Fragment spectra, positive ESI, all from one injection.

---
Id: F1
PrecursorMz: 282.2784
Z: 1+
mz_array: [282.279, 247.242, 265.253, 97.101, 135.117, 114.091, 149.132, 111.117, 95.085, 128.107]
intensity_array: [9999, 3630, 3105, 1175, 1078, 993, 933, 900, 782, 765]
assignment: ["C18H36NO+ (precursor)", "C18H31+ (H2O + NH3 lost)", "C18H33O+ (NH3 lost)", "C7H13+ (C11H23NO lost)", "C10H15+ (C8H21NO lost)", "C6H12NO+ (C12H24 lost)", "C11H17+ (C7H19NO lost)", "C8H15+ (C10H21NO lost)", "C7H11+ (C11H25NO lost)", "C7H14NO+ (C11H22 lost)"]
Annotation: [M+H]+ of FA 18:1 amide, C18H35NO; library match, given at the level the spectrum supports. Double-bond position and branching are not determined. Observed at 13.8 min.

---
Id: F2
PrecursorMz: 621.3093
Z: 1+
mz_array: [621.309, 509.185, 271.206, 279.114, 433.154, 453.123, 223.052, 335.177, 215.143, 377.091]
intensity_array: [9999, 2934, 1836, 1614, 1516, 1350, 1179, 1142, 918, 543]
assignment: ["C33H51O7P2+ (precursor)", "C25H35O7P2+ (C8H16 lost)", "C19H27O+", "C15H20O3P+", "C19H31O7P2+ (C14H20 lost)", "C21H27O7P2+ (C12H24 lost)", "C11H12O3P+", "C19H28O3P+", "C15H19O+", "C15H23O7P2+"]
Annotation: C33H51O7P2+; most likely C33H50O7P2 as [M+H]+. No structure assigned. (p = 0.96). Observed at 12.5 min.
Structure candidates for C33H50O7P2 [M+H]+, most likely first: CC(C)(C)c1ccc(OP2OCC3(CO2)COP(=O)(Oc2ccc(C(C)(C)C)cc2C(C)(C)C)OC3)c(C(C)(C)C)c1: 0.30; CC(C)(C)c1ccc(OP2(=O)OCC3(CO2)COP(=O)(c2ccc(C(C)(C)C)cc2C(C)(C)C)OC3)c(C(C)(C)C)c1 (in silico): 0.04; other: 0.66

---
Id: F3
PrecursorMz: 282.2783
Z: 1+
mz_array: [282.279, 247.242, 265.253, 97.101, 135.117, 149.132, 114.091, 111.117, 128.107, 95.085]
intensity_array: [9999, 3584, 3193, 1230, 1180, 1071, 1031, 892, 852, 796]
assignment: ["C18H36NO+ (precursor)", "C18H31+ (H2O + NH3 lost)", "C18H33O+ (NH3 lost)", "C7H13+ (C11H23NO lost)", "C10H15+ (C8H21NO lost)", "C11H17+ (C7H19NO lost)", "C6H12NO+ (C12H24 lost)", "C8H15+ (C10H21NO lost)", "C7H14NO+ (C11H22 lost)", "C7H11+ (C11H25NO lost)"]
Annotation: FA 18:1 amide, C18H35NO, [M+H]+ (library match). Observed at 11.0 min.

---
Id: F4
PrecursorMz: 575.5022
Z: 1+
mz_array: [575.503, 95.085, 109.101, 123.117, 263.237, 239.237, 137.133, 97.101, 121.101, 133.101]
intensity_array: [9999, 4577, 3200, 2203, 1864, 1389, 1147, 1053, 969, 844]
assignment: ["C37H67O4+ (precursor)", "C7H11+", "C8H13+", "C9H15+", "C18H31O+", "C16H31O+", "C10H17+", "C7H13+", "C9H13+", "C10H13+"]
Annotation: Composition C37H67O4+; not identified further. (p = 0.99). Observed at 14.9 min.

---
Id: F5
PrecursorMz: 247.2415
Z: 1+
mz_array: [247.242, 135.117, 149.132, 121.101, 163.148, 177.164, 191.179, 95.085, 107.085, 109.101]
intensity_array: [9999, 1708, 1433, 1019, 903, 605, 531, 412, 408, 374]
assignment: ["C18H31+ (precursor)", "C10H15+ (C8H16 lost)", "C11H17+ (C7H14 lost)", "C9H13+ (C9H18 lost)", "C12H19+ (C6H12 lost)", "C13H21+ (C5H10 lost)", "C14H23+ (C4H8 lost)", "C7H11+ (C11H20 lost)", "C8H11+ (C10H20 lost)", "C8H13+ (C10H18 lost)"]
Annotation: Composition C18H31+; not identified further. (p = 1.00). Observed at 9.9 min.

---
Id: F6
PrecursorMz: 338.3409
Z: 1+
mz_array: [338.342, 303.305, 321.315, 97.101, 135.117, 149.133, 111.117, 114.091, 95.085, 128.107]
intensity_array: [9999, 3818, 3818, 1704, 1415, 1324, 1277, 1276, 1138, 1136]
assignment: ["C22H44NO+ (precursor)", "C22H39+ (H2O + NH3 lost)", "C22H41O+ (NH3 lost)", "C7H13+", "C10H15+", "C11H17+ (C11H27NO lost)", "C8H15+", "C6H12NO+", null, "C7H14NO+"]
Annotation: Lipid FA 22:1 amide (C22H43NO, [M+H]+), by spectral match. Observed at 13.7 min.

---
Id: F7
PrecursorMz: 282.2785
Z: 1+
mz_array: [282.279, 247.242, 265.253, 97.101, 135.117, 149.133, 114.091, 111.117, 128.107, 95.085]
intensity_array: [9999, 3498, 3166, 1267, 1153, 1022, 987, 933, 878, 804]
assignment: ["C18H36NO+ (precursor)", "C18H31+ (H2O + NH3 lost)", "C18H33O+ (NH3 lost)", "C7H13+ (C11H23NO lost)", "C10H15+ (C8H21NO lost)", "C11H17+ (C7H19NO lost)", "C6H12NO+ (C12H24 lost)", "C8H15+ (C10H21NO lost)", "C7H14NO+ (C11H22 lost)", "C7H11+ (C11H25NO lost)"]
Annotation: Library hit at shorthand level: FA 18:1 amide | C18H35NO | [M+H]+. Observed at 10.2 min.

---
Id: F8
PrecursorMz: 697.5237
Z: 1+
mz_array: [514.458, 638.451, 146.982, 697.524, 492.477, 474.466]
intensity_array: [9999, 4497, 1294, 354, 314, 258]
assignment: ["C32H61NNaO2+ (C5H14NO4P lost)", "C34H66NNaO6P+ (C3H9N lost)", "C2H5NaO4P+", "C37H75N2NaO6P+ (precursor)", null, null]
Annotation: Lipid SM 32:1;O2 (C37H75N2O6P, [M+Na]+); chains and positions are not fixed. (p = 0.97). Observed at 16.0 min.

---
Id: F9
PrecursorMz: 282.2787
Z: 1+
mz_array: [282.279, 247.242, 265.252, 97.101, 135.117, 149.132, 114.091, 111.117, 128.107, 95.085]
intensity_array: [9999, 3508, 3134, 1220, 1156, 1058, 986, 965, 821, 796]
assignment: ["C18H36NO+ (precursor)", "C18H31+ (H2O + NH3 lost)", "C18H33O+ (NH3 lost)", "C7H13+ (C11H23NO lost)", "C10H15+ (C8H21NO lost)", "C11H17+ (C7H19NO lost)", "C6H12NO+ (C12H24 lost)", "C8H15+ (C10H21NO lost)", "C7H14NO+ (C11H22 lost)", "C7H11+ (C11H25NO lost)"]
Annotation: Lipid FA 18:1 amide (C18H35NO, [M+H]+), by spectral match. Observed at 10.8 min.

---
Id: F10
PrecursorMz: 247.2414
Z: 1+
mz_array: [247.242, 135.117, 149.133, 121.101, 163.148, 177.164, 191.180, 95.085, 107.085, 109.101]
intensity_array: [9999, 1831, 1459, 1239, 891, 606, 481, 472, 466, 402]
assignment: ["C18H31+ (precursor)", "C10H15+ (C8H16 lost)", "C11H17+ (C7H14 lost)", "C9H13+ (C9H18 lost)", "C12H19+ (C6H12 lost)", "C13H21+ (C5H10 lost)", "C14H23+ (C4H8 lost)", "C7H11+ (C11H20 lost)", "C8H11+ (C10H20 lost)", "C8H13+ (C10H18 lost)"]
Annotation: Composition C18H31+; not identified further. (p = 1.00). Observed at 9.8 min.

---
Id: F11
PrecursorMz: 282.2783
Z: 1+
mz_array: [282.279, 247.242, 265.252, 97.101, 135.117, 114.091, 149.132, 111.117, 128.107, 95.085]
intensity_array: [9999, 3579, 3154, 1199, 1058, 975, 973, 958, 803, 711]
assignment: ["C18H36NO+ (precursor)", "C18H31+ (H2O + NH3 lost)", "C18H33O+ (NH3 lost)", "C7H13+ (C11H23NO lost)", "C10H15+ (C8H21NO lost)", "C6H12NO+ (C12H24 lost)", "C11H17+ (C7H19NO lost)", "C8H15+ (C10H21NO lost)", "C7H14NO+ (C11H22 lost)", "C7H11+ (C11H25NO lost)"]
Annotation: [M+H]+ of FA 18:1 amide, C18H35NO; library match, given at the level the spectrum supports. Observed at 15.3 min.

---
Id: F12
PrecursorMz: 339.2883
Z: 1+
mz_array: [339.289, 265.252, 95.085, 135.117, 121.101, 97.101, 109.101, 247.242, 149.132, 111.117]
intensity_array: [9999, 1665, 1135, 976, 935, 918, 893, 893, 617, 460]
assignment: ["C21H39O3+ (precursor)", "C18H33O+ (C3H6O2 lost)", "C7H11+", "C10H15+", "C9H13+", "C7H13+", "C8H13+", "C18H31+ (C3H8O3 lost)", "C11H17+ (C10H22O3 lost)", "C8H15+"]
Annotation: Composition C21H39O3+; not identified further. (p = 1.00). Observed at 9.8 min.

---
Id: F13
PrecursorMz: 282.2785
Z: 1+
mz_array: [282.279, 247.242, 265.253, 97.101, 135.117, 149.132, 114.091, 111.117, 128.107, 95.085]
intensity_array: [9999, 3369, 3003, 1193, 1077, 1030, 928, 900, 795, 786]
assignment: ["C18H36NO+ (precursor)", "C18H31+ (H2O + NH3 lost)", "C18H33O+ (NH3 lost)", "C7H13+ (C11H23NO lost)", "C10H15+ (C8H21NO lost)", "C11H17+ (C7H19NO lost)", "C6H12NO+ (C12H24 lost)", "C8H15+ (C10H21NO lost)", "C7H14NO+ (C11H22 lost)", "C7H11+ (C11H25NO lost)"]
Annotation: C18H35NO, seen as [M+H]+: FA 18:1 amide. Observed at 15.1 min.

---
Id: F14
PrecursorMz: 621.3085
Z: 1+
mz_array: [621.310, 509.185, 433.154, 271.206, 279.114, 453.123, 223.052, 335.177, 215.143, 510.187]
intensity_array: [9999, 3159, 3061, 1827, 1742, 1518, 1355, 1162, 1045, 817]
assignment: ["C33H51O7P2+ (precursor)", "C25H35O7P2+ (C8H16 lost)", "C19H31O7P2+ (C14H20 lost)", "C19H27O+", "C15H20O3P+", "C21H27O7P2+ (C12H24 lost)", "C11H12O3P+", "C19H28O3P+", "C15H19O+", null]
Annotation: C33H51O7P2+; most likely C33H50O7P2 as [M+H]+. No structure assigned. Likely class: Benzene and substituted derivatives. (p = 0.95). Observed at 12.0 min.
Structure candidates for C33H50O7P2 [M+H]+, most likely first: CC(C)(C)c1ccc(OP2OCC3(CO2)COP(=O)(Oc2ccc(C(C)(C)C)cc2C(C)(C)C)OC3)c(C(C)(C)C)c1: 0.30; CC(C)(C)c1ccc(OP2(=O)OCC3(CO2)COP(=O)(c2ccc(C(C)(C)C)cc2C(C)(C)C)OC3)c(C(C)(C)C)c1 (in silico): 0.04; other: 0.66

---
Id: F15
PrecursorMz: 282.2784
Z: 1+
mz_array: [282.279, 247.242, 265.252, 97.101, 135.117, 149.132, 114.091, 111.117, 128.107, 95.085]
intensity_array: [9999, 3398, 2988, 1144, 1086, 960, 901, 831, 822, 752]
assignment: ["C18H36NO+ (precursor)", "C18H31+ (H2O + NH3 lost)", "C18H33O+ (NH3 lost)", "C7H13+ (C11H23NO lost)", "C10H15+ (C8H21NO lost)", "C11H17+ (C7H19NO lost)", "C6H12NO+ (C12H24 lost)", "C8H15+ (C10H21NO lost)", "C7H14NO+ (C11H22 lost)", "C7H11+ (C11H25NO lost)"]
Annotation: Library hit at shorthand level: FA 18:1 amide | C18H35NO | [M+H]+. Observed at 13.6 min.

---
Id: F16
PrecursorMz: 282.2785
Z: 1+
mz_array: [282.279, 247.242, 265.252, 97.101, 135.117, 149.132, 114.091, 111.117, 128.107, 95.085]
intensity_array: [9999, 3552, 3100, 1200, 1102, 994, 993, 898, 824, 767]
assignment: ["C18H36NO+ (precursor)", "C18H31+ (H2O + NH3 lost)", "C18H33O+ (NH3 lost)", "C7H13+ (C11H23NO lost)", "C10H15+ (C8H21NO lost)", "C11H17+ (C7H19NO lost)", "C6H12NO+ (C12H24 lost)", "C8H15+ (C10H21NO lost)", "C7H14NO+ (C11H22 lost)", "C7H11+ (C11H25NO lost)"]
Annotation: [M+H]+ of FA 18:1 amide, C18H35NO; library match, given at the level the spectrum supports. Observed at 14.6 min.

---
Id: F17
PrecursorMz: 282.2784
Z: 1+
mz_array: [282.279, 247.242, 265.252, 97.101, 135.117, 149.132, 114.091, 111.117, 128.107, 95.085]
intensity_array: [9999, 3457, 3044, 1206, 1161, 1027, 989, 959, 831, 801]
assignment: ["C18H36NO+ (precursor)", "C18H31+ (H2O + NH3 lost)", "C18H33O+ (NH3 lost)", "C7H13+ (C11H23NO lost)", "C10H15+ (C8H21NO lost)", "C11H17+ (C7H19NO lost)", "C6H12NO+ (C12H24 lost)", "C8H15+ (C10H21NO lost)", "C7H14NO+ (C11H22 lost)", "C7H11+ (C11H25NO lost)"]
Annotation: Lipid FA 18:1 amide (C18H35NO, [M+H]+), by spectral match. Observed at 12.7 min.

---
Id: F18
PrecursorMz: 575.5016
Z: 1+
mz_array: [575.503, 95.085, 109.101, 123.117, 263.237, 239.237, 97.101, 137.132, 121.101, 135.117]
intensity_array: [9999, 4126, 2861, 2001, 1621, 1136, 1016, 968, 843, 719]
assignment: ["C37H67O4+ (precursor)", "C7H11+", "C8H13+", "C9H15+", "C18H31O+", "C16H31O+", "C7H13+", "C10H17+", "C9H13+", "C10H15+"]
Annotation: Composition C37H67O4+; not identified further. (p = 0.99). Observed at 15.1 min.

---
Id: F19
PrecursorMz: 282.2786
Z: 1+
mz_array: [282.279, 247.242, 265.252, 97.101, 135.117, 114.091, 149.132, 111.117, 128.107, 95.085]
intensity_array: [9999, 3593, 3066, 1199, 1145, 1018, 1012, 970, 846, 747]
assignment: ["C18H36NO+ (precursor)", "C18H31+ (H2O + NH3 lost)", "C18H33O+ (NH3 lost)", "C7H13+ (C11H23NO lost)", "C10H15+ (C8H21NO lost)", "C6H12NO+ (C12H24 lost)", "C11H17+ (C7H19NO lost)", "C8H15+ (C10H21NO lost)", "C7H14NO+ (C11H22 lost)", "C7H11+ (C11H25NO lost)"]
Annotation: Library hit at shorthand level: FA 18:1 amide | C18H35NO | [M+H]+. Observed at 10.0 min.

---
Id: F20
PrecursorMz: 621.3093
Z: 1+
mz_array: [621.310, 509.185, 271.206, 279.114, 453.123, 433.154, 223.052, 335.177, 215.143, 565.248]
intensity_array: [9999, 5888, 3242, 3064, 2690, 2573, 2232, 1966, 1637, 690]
assignment: ["C33H51O7P2+ (precursor)", "C25H35O7P2+ (C8H16 lost)", "C19H27O+", "C15H20O3P+", "C21H27O7P2+ (C12H24 lost)", "C19H31O7P2+ (C14H20 lost)", "C11H12O3P+", "C19H28O3P+", "C15H19O+", "C29H43O7P2+ (C4H8 lost)"]
Annotation: C33H51O7P2+; most likely C33H50O7P2 as [M+H]+. No structure assigned. (p = 0.96). Observed at 12.3 min.
Structure candidates for C33H50O7P2 [M+H]+, most likely first: CC(C)(C)c1ccc(OP2OCC3(CO2)COP(=O)(Oc2ccc(C(C)(C)C)cc2C(C)(C)C)OC3)c(C(C)(C)C)c1: 0.30; CC(C)(C)c1ccc(OP2(=O)OCC3(CO2)COP(=O)(c2ccc(C(C)(C)C)cc2C(C)(C)C)OC3)c(C(C)(C)C)c1 (in silico): 0.04; other: 0.66

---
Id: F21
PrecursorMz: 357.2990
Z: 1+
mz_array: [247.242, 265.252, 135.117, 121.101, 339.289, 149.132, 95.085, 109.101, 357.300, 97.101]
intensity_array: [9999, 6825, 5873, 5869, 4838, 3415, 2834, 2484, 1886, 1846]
assignment: ["C18H31+ (C3H10O4 lost)", "C18H33O+ (C3H8O3 lost)", "C10H15+", "C9H13+", "C21H39O3+ (H2O lost)", "C11H17+", "C7H11+", "C8H13+", "C21H41O4+ (precursor)", "C7H13+"]
Annotation: MG 18:1, C21H40O4, [M+H]+ (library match). Observed at 9.8 min.

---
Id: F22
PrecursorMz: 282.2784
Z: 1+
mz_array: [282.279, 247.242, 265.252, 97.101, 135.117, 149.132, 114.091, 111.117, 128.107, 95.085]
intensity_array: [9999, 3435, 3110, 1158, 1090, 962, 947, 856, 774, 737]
assignment: ["C18H36NO+ (precursor)", "C18H31+ (H2O + NH3 lost)", "C18H33O+ (NH3 lost)", "C7H13+ (C11H23NO lost)", "C10H15+ (C8H21NO lost)", "C11H17+ (C7H19NO lost)", "C6H12NO+ (C12H24 lost)", "C8H15+ (C10H21NO lost)", "C7H14NO+ (C11H22 lost)", "C7H11+ (C11H25NO lost)"]
Annotation: [M+H]+ of FA 18:1 amide, C18H35NO; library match, given at the level the spectrum supports. Observed at 16.0 min.

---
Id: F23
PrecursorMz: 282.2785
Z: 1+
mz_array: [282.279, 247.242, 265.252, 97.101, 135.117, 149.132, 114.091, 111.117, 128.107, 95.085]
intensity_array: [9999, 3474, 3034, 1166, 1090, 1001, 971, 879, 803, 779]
assignment: ["C18H36NO+ (precursor)", "C18H31+ (H2O + NH3 lost)", "C18H33O+ (NH3 lost)", "C7H13+ (C11H23NO lost)", "C10H15+ (C8H21NO lost)", "C11H17+ (C7H19NO lost)", "C6H12NO+ (C12H24 lost)", "C8H15+ (C10H21NO lost)", "C7H14NO+ (C11H22 lost)", "C7H11+ (C11H25NO lost)"]
Annotation: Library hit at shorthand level: FA 18:1 amide | C18H35NO | [M+H]+. Observed at 13.2 min.

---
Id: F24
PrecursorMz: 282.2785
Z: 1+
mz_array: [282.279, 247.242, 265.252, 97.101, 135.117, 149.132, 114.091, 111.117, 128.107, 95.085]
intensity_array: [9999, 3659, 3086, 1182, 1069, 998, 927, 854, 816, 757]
assignment: ["C18H36NO+ (precursor)", "C18H31+ (H2O + NH3 lost)", "C18H33O+ (NH3 lost)", "C7H13+ (C11H23NO lost)", "C10H15+ (C8H21NO lost)", "C11H17+ (C7H19NO lost)", "C6H12NO+ (C12H24 lost)", "C8H15+ (C10H21NO lost)", "C7H14NO+ (C11H22 lost)", "C7H11+ (C11H25NO lost)"]
Annotation: C18H35NO, seen as [M+H]+: FA 18:1 amide. Observed at 12.3 min.

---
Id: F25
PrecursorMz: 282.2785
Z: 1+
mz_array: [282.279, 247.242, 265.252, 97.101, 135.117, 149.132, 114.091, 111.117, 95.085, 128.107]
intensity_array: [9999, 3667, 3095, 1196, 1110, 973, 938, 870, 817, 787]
assignment: ["C18H36NO+ (precursor)", "C18H31+ (H2O + NH3 lost)", "C18H33O+ (NH3 lost)", "C7H13+ (C11H23NO lost)", "C10H15+ (C8H21NO lost)", "C11H17+ (C7H19NO lost)", "C6H12NO+ (C12H24 lost)", "C8H15+ (C10H21NO lost)", "C7H11+ (C11H25NO lost)", "C7H14NO+ (C11H22 lost)"]
Annotation: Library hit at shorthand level: FA 18:1 amide | C18H35NO | [M+H]+. Observed at 12.5 min.

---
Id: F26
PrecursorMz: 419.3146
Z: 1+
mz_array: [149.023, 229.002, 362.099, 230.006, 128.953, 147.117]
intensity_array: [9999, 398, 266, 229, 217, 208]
assignment: ["C8H5O3+", null, null, null, null, null]
Annotation: C26H43O4+; most likely C26H42O4 as [M+H]+. No structure assigned. (p = 0.91). Observed at 13.9 min.
Structure candidates for C26H42O4 [M+H]+, most likely first: Diisononyl phthalate, CC(C)CCCCCCOC(=O)c1ccccc1C(=O)OCCCCCCC(C)C: 0.29; CCCCC(C)COC(=O)c1ccccc1C(=O)OCCC(C)CC(C)CCCC: 0.08; Dinonyl phthalate, CCCCCCCCCOC(=O)c1ccccc1C(=O)OCCCCCCCCC: 0.05; Octyl decyl phthalate, CCCCCCCCCCOC(=O)c1ccccc1C(=O)OCCCCCCCC: 0.05; other: 0.53

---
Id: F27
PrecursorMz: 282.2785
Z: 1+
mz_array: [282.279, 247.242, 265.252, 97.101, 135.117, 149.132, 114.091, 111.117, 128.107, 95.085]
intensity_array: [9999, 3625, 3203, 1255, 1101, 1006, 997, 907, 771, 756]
assignment: ["C18H36NO+ (precursor)", "C18H31+ (H2O + NH3 lost)", "C18H33O+ (NH3 lost)", "C7H13+ (C11H23NO lost)", "C10H15+ (C8H21NO lost)", "C11H17+ (C7H19NO lost)", "C6H12NO+ (C12H24 lost)", "C8H15+ (C10H21NO lost)", "C7H14NO+ (C11H22 lost)", "C7H11+ (C11H25NO lost)"]
Annotation: Lipid FA 18:1 amide (C18H35NO, [M+H]+), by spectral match. Observed at 14.1 min.

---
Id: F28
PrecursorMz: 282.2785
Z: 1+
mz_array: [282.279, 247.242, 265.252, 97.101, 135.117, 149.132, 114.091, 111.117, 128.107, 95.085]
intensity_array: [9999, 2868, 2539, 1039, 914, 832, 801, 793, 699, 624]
assignment: ["C18H36NO+ (precursor)", "C18H31+ (H2O + NH3 lost)", "C18H33O+ (NH3 lost)", "C7H13+ (C11H23NO lost)", "C10H15+ (C8H21NO lost)", "C11H17+ (C7H19NO lost)", "C6H12NO+ (C12H24 lost)", "C8H15+ (C10H21NO lost)", "C7H14NO+ (C11H22 lost)", "C7H11+ (C11H25NO lost)"]
Annotation: Lipid FA 18:1 amide (C18H35NO, [M+H]+), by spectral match. Double-bond position and branching are not determined. Observed at 12.9 min.

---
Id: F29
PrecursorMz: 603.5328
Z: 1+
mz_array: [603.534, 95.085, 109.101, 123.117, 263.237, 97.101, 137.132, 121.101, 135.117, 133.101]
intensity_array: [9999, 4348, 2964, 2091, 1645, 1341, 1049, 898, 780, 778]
assignment: ["C39H71O4+ (precursor)", "C7H11+", "C8H13+", "C9H15+", "C18H31O+", "C7H13+", "C10H17+", "C9H13+", "C10H15+", "C10H13+"]
Annotation: C39H71O4+; most likely C39H72O5 as [M+H-H2O]+. No structure assigned. (p = 0.92). Observed at 17.0 min.

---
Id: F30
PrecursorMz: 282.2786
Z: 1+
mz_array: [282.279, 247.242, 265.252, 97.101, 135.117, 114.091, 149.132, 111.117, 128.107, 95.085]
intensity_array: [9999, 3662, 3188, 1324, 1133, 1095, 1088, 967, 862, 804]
assignment: ["C18H36NO+ (precursor)", "C18H31+ (H2O + NH3 lost)", "C18H33O+ (NH3 lost)", "C7H13+ (C11H23NO lost)", "C10H15+ (C8H21NO lost)", "C6H12NO+ (C12H24 lost)", "C11H17+ (C7H19NO lost)", "C8H15+ (C10H21NO lost)", "C7H14NO+ (C11H22 lost)", "C7H11+ (C11H25NO lost)"]
Annotation: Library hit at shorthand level: FA 18:1 amide | C18H35NO | [M+H]+. Observed at 10.4 min.

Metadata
Organism or sample type: Homo sapiens
Preparation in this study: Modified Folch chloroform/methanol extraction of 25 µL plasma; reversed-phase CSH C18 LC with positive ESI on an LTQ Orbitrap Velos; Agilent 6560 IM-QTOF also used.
Material: plasma
Extract: modified Folch chloroform/methanol
Method: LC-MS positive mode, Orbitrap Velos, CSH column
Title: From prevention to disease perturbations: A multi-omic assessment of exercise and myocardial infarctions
